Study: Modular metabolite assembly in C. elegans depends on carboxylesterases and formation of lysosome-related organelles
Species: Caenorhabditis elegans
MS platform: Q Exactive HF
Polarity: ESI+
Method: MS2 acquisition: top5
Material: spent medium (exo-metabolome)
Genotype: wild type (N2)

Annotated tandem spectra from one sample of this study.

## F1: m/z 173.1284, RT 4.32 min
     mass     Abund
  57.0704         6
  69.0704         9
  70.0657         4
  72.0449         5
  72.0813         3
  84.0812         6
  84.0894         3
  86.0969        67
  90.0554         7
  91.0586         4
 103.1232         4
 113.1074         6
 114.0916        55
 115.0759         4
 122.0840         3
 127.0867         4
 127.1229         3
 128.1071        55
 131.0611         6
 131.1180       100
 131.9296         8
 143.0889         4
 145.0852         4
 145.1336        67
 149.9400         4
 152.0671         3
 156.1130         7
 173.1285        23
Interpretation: Composition C8H17N2O2+; not identified further.

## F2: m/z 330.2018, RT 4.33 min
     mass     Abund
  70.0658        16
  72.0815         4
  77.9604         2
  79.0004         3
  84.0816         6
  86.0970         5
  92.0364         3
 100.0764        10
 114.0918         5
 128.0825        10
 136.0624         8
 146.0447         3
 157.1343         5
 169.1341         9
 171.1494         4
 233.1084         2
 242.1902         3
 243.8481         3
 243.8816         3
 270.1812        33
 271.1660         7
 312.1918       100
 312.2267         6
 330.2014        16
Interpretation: Composition C15H28N3O5+; not identified further.

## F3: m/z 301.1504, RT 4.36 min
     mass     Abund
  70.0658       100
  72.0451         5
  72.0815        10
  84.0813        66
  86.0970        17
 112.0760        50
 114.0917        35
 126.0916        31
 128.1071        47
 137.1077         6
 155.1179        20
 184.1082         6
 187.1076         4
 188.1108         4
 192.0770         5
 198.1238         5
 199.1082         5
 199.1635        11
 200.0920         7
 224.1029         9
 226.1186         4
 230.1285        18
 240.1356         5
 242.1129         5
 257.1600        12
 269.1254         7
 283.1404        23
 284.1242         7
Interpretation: Composition C12H21N4O5+; not identified further.

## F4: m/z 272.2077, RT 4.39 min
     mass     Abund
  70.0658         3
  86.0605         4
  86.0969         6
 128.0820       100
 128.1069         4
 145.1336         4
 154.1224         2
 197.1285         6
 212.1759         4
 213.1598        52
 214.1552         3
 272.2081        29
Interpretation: Ion C12H26N5O2+, likely [M+H]+ of C12H25N5O2; structure open.
Candidates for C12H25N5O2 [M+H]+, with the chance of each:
  CC(=O)NCCCCCNC(=O)CCCN=C(N)N (in silico), p=17%
  none of these, p=83%

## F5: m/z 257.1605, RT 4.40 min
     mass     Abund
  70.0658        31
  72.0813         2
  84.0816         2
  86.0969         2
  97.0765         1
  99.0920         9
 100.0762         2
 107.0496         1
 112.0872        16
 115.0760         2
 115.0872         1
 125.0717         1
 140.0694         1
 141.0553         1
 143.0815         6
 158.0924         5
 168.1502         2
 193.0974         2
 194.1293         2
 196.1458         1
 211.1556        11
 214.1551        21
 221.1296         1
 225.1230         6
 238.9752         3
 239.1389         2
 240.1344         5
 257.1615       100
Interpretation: Composition C11H21N4O3+; not identified further.

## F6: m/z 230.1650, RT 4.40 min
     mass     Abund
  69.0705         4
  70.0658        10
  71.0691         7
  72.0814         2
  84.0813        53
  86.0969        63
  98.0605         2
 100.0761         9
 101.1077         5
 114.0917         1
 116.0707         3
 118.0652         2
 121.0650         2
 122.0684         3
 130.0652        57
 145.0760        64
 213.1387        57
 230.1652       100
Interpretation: Ion C14H20N3+, likely [M+H]+ of C14H19N3; structure open.

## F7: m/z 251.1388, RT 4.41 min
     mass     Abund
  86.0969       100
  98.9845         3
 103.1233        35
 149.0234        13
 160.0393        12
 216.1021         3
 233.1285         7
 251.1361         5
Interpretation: Ion C13H19N2O3+, likely [M+H]+ of C13H18N2O3; structure open.
Candidates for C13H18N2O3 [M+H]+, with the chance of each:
  NCCCCCNC(=O)c1ccccc1C(=O)O (in silico), p=21%
  none of these, p=79%

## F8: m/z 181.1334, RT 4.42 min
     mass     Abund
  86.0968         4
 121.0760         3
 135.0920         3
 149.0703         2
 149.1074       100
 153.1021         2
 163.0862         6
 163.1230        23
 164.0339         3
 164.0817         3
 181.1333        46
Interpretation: Composition C10H17N2O+; not identified further.

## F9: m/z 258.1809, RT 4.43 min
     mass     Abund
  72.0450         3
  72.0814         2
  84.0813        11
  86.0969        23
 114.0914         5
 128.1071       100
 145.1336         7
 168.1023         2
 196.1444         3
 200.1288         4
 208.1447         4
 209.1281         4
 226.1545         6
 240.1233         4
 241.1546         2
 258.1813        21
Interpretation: Best ion formula, uncertain: C12H24N3O3+.

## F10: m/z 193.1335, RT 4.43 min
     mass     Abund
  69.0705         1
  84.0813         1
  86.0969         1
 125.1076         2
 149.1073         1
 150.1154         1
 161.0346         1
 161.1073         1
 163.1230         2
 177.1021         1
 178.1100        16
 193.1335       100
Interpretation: Composition C11H17N2O+; not identified further.

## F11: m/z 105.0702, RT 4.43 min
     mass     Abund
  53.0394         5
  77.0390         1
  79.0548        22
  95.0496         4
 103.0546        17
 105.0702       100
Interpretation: Composition C8H9+; not identified further.

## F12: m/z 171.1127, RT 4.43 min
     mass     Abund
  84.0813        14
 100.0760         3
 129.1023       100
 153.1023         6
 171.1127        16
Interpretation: Composition C8H15N2O2+; not identified further. Class: Carboxylic acids and derivatives.

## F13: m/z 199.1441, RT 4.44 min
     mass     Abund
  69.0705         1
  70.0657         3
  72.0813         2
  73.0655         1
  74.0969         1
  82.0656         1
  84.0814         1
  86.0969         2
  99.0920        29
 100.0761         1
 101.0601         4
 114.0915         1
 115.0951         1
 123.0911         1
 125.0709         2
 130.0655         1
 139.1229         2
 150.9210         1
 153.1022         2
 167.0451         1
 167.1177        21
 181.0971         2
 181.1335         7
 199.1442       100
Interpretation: Composition C10H19N2O2+; not identified further.

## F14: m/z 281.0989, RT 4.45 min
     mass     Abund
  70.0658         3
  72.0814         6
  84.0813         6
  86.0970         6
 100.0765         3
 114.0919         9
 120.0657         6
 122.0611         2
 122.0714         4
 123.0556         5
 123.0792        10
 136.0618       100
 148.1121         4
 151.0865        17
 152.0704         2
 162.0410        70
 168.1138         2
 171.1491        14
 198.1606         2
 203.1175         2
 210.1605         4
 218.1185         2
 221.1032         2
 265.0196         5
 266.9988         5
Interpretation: Ion C10H13N6O4+, likely [M+H]+ of C10H12N6O4; structure open.
Candidates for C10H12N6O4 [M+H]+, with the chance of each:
  3-hydroxy-2-(7H-purin-6-ylcarbamoylamino)butanoic acid, CC(O)C(NC(=O)Nc1ncnc2nc[nH]c12)C(=O)O, p=42%
  none of these, p=58%

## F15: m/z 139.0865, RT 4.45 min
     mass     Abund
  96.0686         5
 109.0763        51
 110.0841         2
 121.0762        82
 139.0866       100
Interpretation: Composition C7H11N2O+; not identified further.

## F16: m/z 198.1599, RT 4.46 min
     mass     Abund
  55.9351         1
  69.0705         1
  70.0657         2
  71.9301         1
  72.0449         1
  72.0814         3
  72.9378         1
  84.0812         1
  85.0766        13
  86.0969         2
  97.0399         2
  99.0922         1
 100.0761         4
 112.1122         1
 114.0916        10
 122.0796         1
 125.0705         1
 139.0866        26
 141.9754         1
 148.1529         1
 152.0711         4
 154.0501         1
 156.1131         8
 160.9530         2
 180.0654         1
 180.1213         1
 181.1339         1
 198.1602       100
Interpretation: Composition C10H20N3O+; not identified further.

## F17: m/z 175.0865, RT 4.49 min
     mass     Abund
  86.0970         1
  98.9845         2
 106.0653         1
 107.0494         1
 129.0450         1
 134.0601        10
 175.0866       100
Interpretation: Composition C10H11N2O+; not identified further.

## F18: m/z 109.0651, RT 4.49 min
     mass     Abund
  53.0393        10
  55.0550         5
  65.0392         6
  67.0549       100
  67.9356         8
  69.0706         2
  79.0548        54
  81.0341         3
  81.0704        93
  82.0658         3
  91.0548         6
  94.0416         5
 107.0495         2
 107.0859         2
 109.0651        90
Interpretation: Ion C7H9O+, likely [M+H]+ of C7H8O; structure open.

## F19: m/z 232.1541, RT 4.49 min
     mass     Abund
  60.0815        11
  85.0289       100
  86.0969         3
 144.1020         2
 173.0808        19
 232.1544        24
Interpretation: CAR 4:0, C11H21NO4, [M+H]+; acylcarnitine by its class-specific fragments.

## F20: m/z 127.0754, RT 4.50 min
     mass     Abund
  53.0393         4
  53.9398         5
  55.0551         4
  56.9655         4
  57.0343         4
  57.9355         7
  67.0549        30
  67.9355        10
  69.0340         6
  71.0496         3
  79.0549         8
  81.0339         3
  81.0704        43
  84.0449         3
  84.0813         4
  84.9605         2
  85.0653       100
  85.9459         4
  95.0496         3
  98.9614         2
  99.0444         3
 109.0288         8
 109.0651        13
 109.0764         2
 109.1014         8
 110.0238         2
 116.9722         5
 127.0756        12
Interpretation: Composition C7H11O2+; not identified further.
